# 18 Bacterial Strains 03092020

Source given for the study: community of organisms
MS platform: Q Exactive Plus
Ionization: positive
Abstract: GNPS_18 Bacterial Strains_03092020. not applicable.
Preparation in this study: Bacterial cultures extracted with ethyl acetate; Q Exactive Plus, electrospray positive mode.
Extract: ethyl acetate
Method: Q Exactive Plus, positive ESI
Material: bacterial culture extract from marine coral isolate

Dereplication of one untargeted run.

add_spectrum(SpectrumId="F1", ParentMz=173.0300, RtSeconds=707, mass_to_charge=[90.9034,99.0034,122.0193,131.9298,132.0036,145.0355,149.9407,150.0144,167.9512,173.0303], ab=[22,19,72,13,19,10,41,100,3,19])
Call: No annotation.

add_spectrum(SpectrumId="F2", ParentMz=124.0868, Z="1+", RtSeconds=707, mass_to_charge=[80.0494,83.0604,83.9297,90.0198,96.0446,97.0285,107.0607,112.0394,119.9509,124.0869], ab=[2,9,1,1,4,1,3,1,2,100], assignment=["C5H6N+ loss of CH4N2","C4H7N2+ loss of C2H3N","","","","","C6H7N2+ loss of NH3","","","C6H10N3+ (precursor)"])
Call: Composition C6H10N3+; not identified further.

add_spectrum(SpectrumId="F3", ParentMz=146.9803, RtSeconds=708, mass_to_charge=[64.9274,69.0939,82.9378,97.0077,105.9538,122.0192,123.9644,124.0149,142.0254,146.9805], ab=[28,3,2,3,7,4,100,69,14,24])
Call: Unknown.

add_spectrum(SpectrumId="F4", ParentMz=227.1391, Z="1+", RtSeconds=710, mass_to_charge=[68.0496,86.0601,86.0965,114.0550,114.0914,136.1122,153.1389,181.1339,199.1442,227.1394], ab=[10,33,60,15,7,4,5,6,7,100], assignment=["C4H6N+","C4H8NO+","C5H12N+","C5H8NO2+","C6H12NO+","C9H14N+ loss of C2H5NO3","C9H17N2+ loss of C2H2O3","C10H17N2O+ loss of CH2O2","C10H19N2O2+ loss of CO","C11H19N2O3+ (precursor)"])
Call: Neutral formula C11H18N2O3 ([M+H]+); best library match cyclo(L-Leu-L-4-Hyp), SMILES C1(O)CC2C(=O)NC(CC(C)C)C(=O)N2C1. No standard was run, so an isomer is possible. Compound class: Carboxylic acids and derivatives.

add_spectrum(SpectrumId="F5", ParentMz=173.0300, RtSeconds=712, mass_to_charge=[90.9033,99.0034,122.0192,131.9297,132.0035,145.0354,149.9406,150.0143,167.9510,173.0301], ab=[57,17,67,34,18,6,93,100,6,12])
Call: Unknown.

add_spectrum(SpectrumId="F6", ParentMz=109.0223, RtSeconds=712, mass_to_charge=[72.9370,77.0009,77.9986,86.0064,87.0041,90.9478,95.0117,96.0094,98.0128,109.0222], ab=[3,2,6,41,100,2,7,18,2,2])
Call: Unassigned.

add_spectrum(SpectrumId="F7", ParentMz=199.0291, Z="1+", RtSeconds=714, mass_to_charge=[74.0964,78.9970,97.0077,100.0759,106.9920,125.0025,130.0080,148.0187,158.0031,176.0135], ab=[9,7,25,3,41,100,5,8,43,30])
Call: Unassigned.

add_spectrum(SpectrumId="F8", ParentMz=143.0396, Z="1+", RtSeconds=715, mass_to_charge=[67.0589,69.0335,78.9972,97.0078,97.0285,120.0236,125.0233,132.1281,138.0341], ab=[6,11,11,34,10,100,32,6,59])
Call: Not annotated.

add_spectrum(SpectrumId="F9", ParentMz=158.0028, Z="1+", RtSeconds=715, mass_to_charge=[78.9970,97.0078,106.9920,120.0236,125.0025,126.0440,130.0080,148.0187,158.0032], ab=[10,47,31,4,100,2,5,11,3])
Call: Unknown.

add_spectrum(SpectrumId="F10", ParentMz=227.1391, Z="1+", RtSeconds=716, mass_to_charge=[68.0496,86.0601,86.0965,114.0550,114.0915,136.1120,153.1387,181.1335,199.1444,227.1394], ab=[10,36,64,17,9,4,4,6,7,100], assignment=["C4H6N+","C4H8NO+","C5H12N+","C5H8NO2+","C6H12NO+","C9H14N+ loss of C2H5NO3","C9H17N2+ loss of C2H2O3","C10H17N2O+ loss of CH2O2","C10H19N2O2+ loss of CO","C11H19N2O3+ (precursor)"])
Call: [M+H]+, C11H18N2O3, C(C)(C)CC1NC(=O)C2CC(O)CN2C1=O, cyclo(L-Leu-L-4-Hyp) [level 2] A positional isomer or stereoisomer could give the same spectrum.

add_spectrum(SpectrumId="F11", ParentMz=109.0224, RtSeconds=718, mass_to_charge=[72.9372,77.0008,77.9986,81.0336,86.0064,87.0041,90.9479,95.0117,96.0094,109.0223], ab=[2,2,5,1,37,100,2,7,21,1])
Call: Unknown.

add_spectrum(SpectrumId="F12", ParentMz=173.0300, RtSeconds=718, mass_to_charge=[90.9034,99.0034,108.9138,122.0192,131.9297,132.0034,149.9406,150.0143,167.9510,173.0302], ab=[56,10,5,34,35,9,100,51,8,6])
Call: No confident match or formula.
